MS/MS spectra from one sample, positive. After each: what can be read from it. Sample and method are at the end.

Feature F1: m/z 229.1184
229.119   100 <C10H17N2O4+ (precursor)>
212.129   4
212.092   8 <C10H14NO4+>
211.108   25 <C10H15N2O3+>
194.082   11 <C10H12NO3+>
193.098   30 <C10H13N2O2+>
183.113   37 <C9H15N2O2+>
182.082   6 <C9H12NO3+>
181.098   5 <C9H13N2O2+>
175.087   7 <C10H11N2O+>
165.103   6 <C9H13N2O+>
163.087   14 <C9H11N2O+>
151.087   27 <C8H11N2O+>
139.087   4 <C7H11N2O+>
130.087   9 <C6H12NO2+>
123.092   6 <C7H11N2+>
115.040   6 <C5H7O3+>
98.097   6 <C6H12N+>
98.061   11 <C5H8NO+>
97.029   23 <C5H5O2+>
86.097   7 <C5H12N+>
86.061   11 <C4H8NO+>
85.029   8 <C4H5O2+>
84.082   3 <C5H10N+>
81.034   4 <C5H5O+>
72.082   5 <C4H10N+>
70.066   5 <C4H8N+>
69.034   21 <C4H5O+>
Call: The ion is C10H17N2O4+. (p = 0.99). RT = 5.3 min

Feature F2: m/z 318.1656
300.127   26
258.118   14
240.107   12
222.096   16
215.140   13 <C10H19N2O3+>
205.082   18 <C7H13N2O5+>
204.083   6
201.124   18 <C9H17N2O3+>
198.096   14
197.093   10 <C9H13N2O3+>
195.077   6
187.076   7 <C12H11O2+>
185.129   11 <C9H17N2O2+>
183.150   5 <C10H19N2O+>
180.085   5
158.118   6 <C8H16NO2+>
157.134   27 <C8H17N2O+>
144.102   29 <C7H14NO2+>
143.118   8 <C7H15N2O+>
134.045   6 <C4H8NO4+>
130.087   13 <C6H12NO2+>
116.071   5 <C5H10NO2+>
102.056   21 <C4H8NO2+>
86.097   100 <C5H12N+>
84.081   4 <C5H10N+>
84.045   5 <C4H6NO+>
72.082   22 <C4H10N+>
70.066   19 <C4H8N+>
Call: C13H24N3O6+; most likely C13H23N3O6 as [M+H]+. No structure assigned. (p = 1.00). RT = 5.2 min

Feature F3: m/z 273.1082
255.134   43
237.124   18
227.103   7 <C10H15N2O4+>
225.125   10
219.114   6
215.140   3
213.124   10
207.113   8
195.113   22 <C10H15N2O2+>
177.103   27 <C10H13N2O+>
165.103   3
156.077   32
144.102   6 <C7H14NO2+>
135.092   3
128.071   5 <C6H10NO2+>
126.056   29 <C6H8NO2+>
123.092   13 <C7H11N2+>
110.072   10
98.097   5 <C6H12N+>
98.061   49 <C5H8NO+>
97.029   4
86.097   15 <C5H12N+>
72.082   10 <C4H10N+>
70.066   100 <C4H8N+>
Call: C11H17N2O6+; most likely C11H16N2O6 as [M+H]+. No structure assigned. (p = 0.98). RT = 5.3 min

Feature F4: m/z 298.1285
298.131   100 <C14H20NO6+ (precursor)>
281.115   9
280.120   26 <C14H18NO5+>
262.108   9 <C14H16NO4+>
253.118   10
238.108   13 <C12H16NO4+>
226.072   7 <C10H12NO5+>
221.092   7
210.077   53 <C10H12NO4+>
192.066   19 <C10H10NO3+>
185.092   8
184.097   9 <C9H14NO3+>
170.082   8 <C8H12NO3+>
167.070   17 <C9H11O3+>
166.087   7 <C9H12NO2+>
156.078   7
155.082   9
152.057   13
136.076   12 <C8H10NO+>
130.050   7 <C5H8NO3+>
114.056   9 <C5H8NO2+>
111.045   8 <C6H7O2+>
110.072   11
97.029   23 <C5H5O2+>
84.081   9 <C5H10N+>
84.045   13 <C4H6NO+>
72.082   18 <C4H10N+>
70.066   27 <C4H8N+>
Call: Best ion formula, uncertain: C14H20NO6+. (p = 0.83). RT = 5.2 min

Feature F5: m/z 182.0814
182.082   44 <C9H12NO3+ (precursor)>
165.103   10
165.055   15 <C9H9O3+>
164.071   13 <C9H10NO2+>
154.087   4 <C8H12NO2+>
147.045   4
136.076   100 <C8H10NO+>
123.045   4
119.050   13 <C8H7O+>
Call: The ion is C9H12NO3+. Likely class: Carboxylic acids and derivatives. (p = 1.00). RT = 5.3 min

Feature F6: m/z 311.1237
311.125   100 <C14H19N2O6+ (precursor)>
294.137   2
293.151   1
293.115   16 <C14H17N2O5+>
275.104   6 <C14H15N2O4+>
265.119   1 <C13H17N2O4+>
263.104   4 <C13H15N2O4+>
249.087   1 <C12H13N2O4+>
247.108   1 <C13H15N2O3+>
233.093   9 <C12H13N2O3+>
219.077   2 <C11H11N2O3+>
214.128   5
213.124   3 <C10H17N2O3+>
196.061   1 <C9H10NO4+>
194.118   2 <C11H16NO2+>
194.046   1 <C9H8NO4+>
154.087   2 <C8H12NO2+>
150.055   1 <C8H8NO2+>
136.076   1 <C8H10NO+>
126.056   2 <C6H8NO2+>
116.071   1 <C5H10NO2+>
110.072   2
108.045   1 <C6H6NO+>
96.045   1 <C5H6NO+>
86.097   1 <C5H12N+>
81.034   1 <C5H5O+>
72.082   1 <C4H10N+>
70.066   4 <C4H8N+>
Call: The ion is C14H19N2O6+. (p = 0.98). RT = 5.3 min

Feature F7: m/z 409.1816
391.168   6
373.162   23 <C16H25N2O8+>
355.151   13 <C16H23N2O7+>
337.139   4
325.140   100 <C15H21N2O6+>
302.090   4
277.150   4
266.089   9 <C9H16NO8+>
260.076   4
259.131   4
248.150   4
247.131   6
235.145   5 <C13H19N2O2+>
230.140   14 <C11H20NO4+>
212.129   7 <C11H18NO3+>
212.056   14 <C9H10NO5+>
196.134   5 <C11H18NO2+>
164.107   18 <C10H14NO+>
147.077   4
136.076   4 <C8H10NO+>
135.092   4
111.045   4 <C6H7O2+>
110.072   7
86.097   30 <C5H12N+>
84.081   4 <C5H10N+>
81.034   5 <C5H5O+>
72.082   6 <C4H10N+>
70.066   10 <C4H8N+>
Call: C16H29N2O10+; most likely C16H28N2O10 as [M+H]+. No structure assigned. Likely class: Carboxylic acids and derivatives. (p = 0.96). RT = 5.4 min

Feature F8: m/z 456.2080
456.202   33
438.204   21
420.189   7 <C18H30NO10+>
392.194   6 <C17H30NO9+>
372.157   8
324.091   6
276.145   95 <C12H22NO6+>
275.139   6
258.134   49 <C12H20NO5+>
253.119   14
248.150   11 <C11H22NO5+>
230.140   30 <C11H20NO4+>
210.113   17 <C11H16NO3+>
168.079   5
156.078   5
145.050   6 <C6H9O4+>
144.102   92 <C7H14NO2+>
132.102   12 <C6H14NO2+>
127.040   10 <C6H7O3+>
110.072   10
97.029   8 <C5H5O2+>
88.040   100 <C3H6NO2+>
86.097   15 <C5H12N+>
85.029   13 <C4H5O2+>
84.082   8 <C5H10N+>
81.034   5 <C5H5O+>
70.066   17 <C4H8N+>
69.034   5 <C4H5O+>
Call: C18H34NO12+; most likely C18H33NO12 as [M+H]+. No structure assigned. (p = 0.93). RT = 5.2 min

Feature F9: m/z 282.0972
282.098   11 <C13H16NO6+ (precursor)>
271.104   6
264.123   9
236.092   3
184.097   13 <C9H14NO3+>
178.087   5 <C10H12NO2+>
121.065   13 <C8H9O+>
110.072   9
81.034   100 <C5H5O+>
70.066   24 <C4H8N+>
Call: Best ion formula, uncertain: C13H16NO6+. (p = 0.72). RT = 5.2 min

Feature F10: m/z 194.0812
194.082   100 <C10H12NO3+ (precursor)>
176.071   2 <C10H10NO2+>
152.071   35 <C8H10NO2+>
150.092   46 <C9H12NO+>
149.084   2
148.076   11 <C9H10NO+>
140.035   7 <C6H6NO3+>
134.061   2 <C8H8NO+>
125.072   4
122.097   9 <C8H12N+>
122.024   3 <C6H4NO2+>
120.081   1
79.055   1
Call: The ion is C10H12NO3+. (p = 1.00). RT = 5.2 min

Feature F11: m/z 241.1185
241.120   100 <C11H17N2O4+ (precursor)>
224.091   7
223.110   12 <C11H15N2O3+>
213.160   4
213.087   5 <C9H13N2O4+>
195.113   95 <C10H15N2O2+>
195.078   4
180.101   7
177.103   11 <C10H13N2O+>
167.082   4
154.087   4
152.071   5 <C8H10NO2+>
149.108   10 <C9H13N2+>
141.038   10
140.035   8 <C6H6NO3+>
130.087   39 <C6H12NO2+>
130.050   6 <C5H8NO3+>
111.045   4 <C6H7O2+>
110.072   4
102.056   13 <C4H8NO2+>
97.029   8 <C5H5O2+>
86.097   20 <C5H12N+>
84.082   74 <C5H10N+>
84.045   15 <C4H6NO+>
81.034   7 <C5H5O+>
72.082   6 <C4H10N+>
70.066   10 <C4H8N+>
69.034   7 <C4H5O+>
Call: The ion is C11H17N2O4+. Likely class: Carboxylic acids and derivatives. (p = 1.00). RT = 5.3 min

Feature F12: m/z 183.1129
183.113   100 <C9H15N2O2+ (precursor)>
165.103   38 <C9H13N2O+>
165.074   6
155.011   2
153.055   1
141.959   2
139.087   2 <C7H11N2O+>
135.092   6 <C8H11N2+>
123.092   22 <C7H11N2+>
123.045   2 <C7H7O2+>
113.964   3
98.985   1
70.066   1
69.034   2 <C4H5O+>
Call: The ion is C9H15N2O2+. (p = 0.95). RT = 5.2 min

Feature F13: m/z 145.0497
145.050   21 <C6H9O4+ (precursor)>
127.039   32 <C6H7O3+>
121.967   4
99.045   100 <C5H7O2+>
85.029   7 <C4H5O2+>
81.034   7 <C5H5O+>
71.050   26 <C4H7O+>
57.034   4 <C3H5O+>
53.039   4
Call: The ion is C6H9O4+. (p = 1.00). RT = 5.4 min

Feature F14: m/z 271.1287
271.131   10 <C12H19N2O5+ (precursor)>
254.103   8 <C12H16NO5+>
253.120   5 <C12H17N2O4+>
227.071   6
225.161   38
194.082   5 <C10H12NO3+>
172.097   5 <C8H14NO3+>
154.087   8 <C8H12NO2+>
140.108   5 <C8H14NO+>
128.108   14 <C7H14NO+>
126.092   100 <C7H12NO+>
98.061   12 <C5H8NO+>
86.061   6 <C4H8NO+>
84.082   5 <C5H10N+>
72.082   8 <C4H10N+>
70.066   4 <C4H8N+>
Call: The ion is C12H19N2O5+. (p = 0.96). RT = 5.4 min

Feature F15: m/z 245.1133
227.101   3
120.081   5 <C8H10N+>
116.071   4
113.035   18 <C4H5N2O2+>
86.097   3
72.082   3
70.066   100 <C4H8N+>
Call: The ion is C10H17N2O5+. Likely class: Carboxylic acids and derivatives. (p = 1.00). RT = 5.4 min

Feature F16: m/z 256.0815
256.082   81 <C11H14NO6+ (precursor)>
239.104   17
238.108   96
238.072   31 <C11H12NO5+>
220.096   13
220.061   14 <C11H10NO4+>
211.144   17
210.112   37
210.076   31
202.050   15 <C11H8NO3+>
197.118   37
196.097   35
192.066   18 <C10H10NO3+>
178.086   20 <C10H12NO2+>
168.066   29 <C8H10NO3+>
168.030   16 <C7H6NO4+>
154.087   13 <C8H12NO2+>
150.055   13 <C8H8NO2+>
142.050   26 <C6H8NO3+>
136.076   28 <C8H10NO+>
130.087   12
124.113   73 <C8H14N+>
112.040   100 <C5H6NO2+>
110.072   12
97.029   38 <C5H5O2+>
88.076   12 <C4H10NO+>
81.034   18 <C5H5O+>
70.066   26 <C4H8N+>
Call: The ion is C11H14NO6+. (p = 0.99). RT = 5.2 min

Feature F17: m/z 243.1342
243.135   100 <C11H19N2O4+ (precursor)>
226.121   21
226.072   14
225.124   50 <C11H17N2O3+>
225.088   29
215.140   17 <C10H19N2O3+>
207.113   31 <C11H15N2O2+>
207.078   24
198.077   36 <C9H12NO4+>
197.128   12
197.093   29 <C9H13N2O3+>
189.066   13
181.098   70 <C9H13N2O2+>
180.066   14 <C9H10NO3+>
179.082   21 <C9H11N2O2+>
165.103   58 <C9H13N2O+>
163.087   34 <C9H11N2O+>
151.087   84 <C8H11N2O+>
144.102   18 <C7H14NO2+>
143.058   10
139.087   22 <C7H11N2O+>
135.092   18 <C8H11N2+>
130.050   9 <C5H8NO3+>
97.029   10 <C5H5O2+>
86.097   28 <C5H12N+>
84.082   12 <C5H10N+>
72.082   9 <C4H10N+>
70.066   26 <C4H8N+>
Call: The ion is C11H19N2O4+. (p = 1.00). RT = 5.4 min

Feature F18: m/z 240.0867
240.087   52 <C11H14NO5+ (precursor)>
223.109   5
222.114   12
222.077   15 <C11H12NO4+>
212.112   7
199.062   8
194.133   9
194.085   5
181.050   12 <C9H9O4+>
180.066   5 <C9H10NO3+>
156.077   7
152.071   4
145.050   12 <C6H9O4+>
140.035   100 <C6H6NO3+>
122.024   6 <C6H4NO2+>
115.040   4
110.072   7
102.056   3
97.029   4 <C5H5O2+>
96.045   4
84.081   4 <C5H10N+>
84.045   7 <C4H6NO+>
81.034   7 <C5H5O+>
73.029   4 <C3H5O2+>
70.066   16 <C4H8N+>
Call: The ion is C11H14NO5+. (p = 0.99). RT = 5.4 min

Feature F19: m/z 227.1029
227.104   100 <C10H15N2O4+ (precursor)>
210.077   9 <C10H12NO4+>
209.127   8
209.093   32 <C10H13N2O3+>
191.082   16 <C10H11N2O2+>
182.081   11 <C9H12NO3+>
181.097   7 <C9H13N2O2+>
181.070   7
179.082   24 <C9H11N2O2+>
168.066   8 <C8H10NO3+>
167.083   11 <C8H11N2O2+>
163.087   10 <C9H11N2O+>
156.078   5
150.055   7 <C8H8NO2+>
140.072   4 <C7H10NO2+>
130.087   5 <C6H12NO2+>
130.050   6 <C5H8NO3+>
116.071   9 <C5H10NO2+>
112.076   10 <C6H10NO+>
110.072   5
98.061   5 <C5H8NO+>
97.029   7 <C5H5O2+>
96.045   5 <C5H6NO+>
86.097   12 <C5H12N+>
84.082   53 <C5H10N+>
84.045   11 <C4H6NO+>
72.082   7 <C4H10N+>
70.066   43 <C4H8N+>
Call: The ion is C10H15N2O4+. Likely class: Carboxylic acids and derivatives. (p = 0.99). RT = 5.2 min

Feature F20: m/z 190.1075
190.108   9 <C8H16NO4+ (precursor)>
162.055   5
148.097   19 <C6H14NO3+>
144.102   100 <C7H14NO2+>
102.092   35 <C5H12NO+>
85.066   17 <C5H9O+>
84.082   19 <C5H10N+>
60.045   5 <C2H6NO+>
Call: The ion is C8H16NO4+. (p = 1.00). RT = 5.4 min

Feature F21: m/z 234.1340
234.134   8 <C10H20NO5+ (precursor)>
217.097   3
216.160   4
216.123   6
216.087   4
216.066   28
206.081   4
189.132   4
188.129   100 <C9H18NO3+>
188.091   3
188.071   14
170.082   4
158.118   4
156.078   4
150.055   3
148.100   7
142.123   6 <C8H16NO+>
140.035   13
110.072   4
102.056   7 <C4H8NO2+>
97.029   5 <C5H5O2+>
90.056   4
86.097   7 <C5H12N+>
84.081   7 <C5H10N+>
81.034   4
74.061   9 <C3H8NO+>
72.082   7 <C4H10N+>
70.066   6 <C4H8N+>
Call: C10H20NO5+; most likely C10H19NO5 as [M+H]+. No structure assigned. Likely class: Carboxylic acids and derivatives. (p = 0.99). RT = 5.2 min

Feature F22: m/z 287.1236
287.124   100 <C12H19N2O6+ (precursor)>
270.074   5
269.149   9
269.113   46
260.092   15
251.103   25 <C12H15N2O4+>
242.082   44
241.119   28 <C11H17N2O4+>
227.104   7 <C10H15N2O4+>
223.108   31 <C11H15N2O3+>
214.087   5
209.128   6
209.093   16 <C10H13N2O3+>
205.098   47 <C11H13N2O2+>
197.092   4 <C9H13N2O3+>
175.120   6
163.087   8 <C9H11N2O+>
162.055   9 <C9H8NO2+>
154.087   74 <C8H12NO2+>
143.082   7 <C6H11N2O2+>
127.040   5 <C6H7O3+>
109.029   4 <C6H5O2+>
97.029   9 <C5H5O2+>
86.097   8 <C5H12N+>
84.082   4 <C5H10N+>
81.034   5 <C5H5O+>
72.082   5 <C4H10N+>
70.066   11 <C4H8N+>
Call: The ion is C12H19N2O6+. (p = 1.00). RT = 5.4 min

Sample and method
Source given for the study: cereal vinegar sediment (food)
Acquired on: Q Exactive HF-X
Preparation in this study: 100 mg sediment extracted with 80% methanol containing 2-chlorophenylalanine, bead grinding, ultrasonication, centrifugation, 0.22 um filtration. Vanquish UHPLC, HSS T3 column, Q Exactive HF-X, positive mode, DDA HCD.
Method: positive mode, HSS T3, Q Exactive HF-X
Material: cereal vinegar sediment
Extract: 80% methanol
Study: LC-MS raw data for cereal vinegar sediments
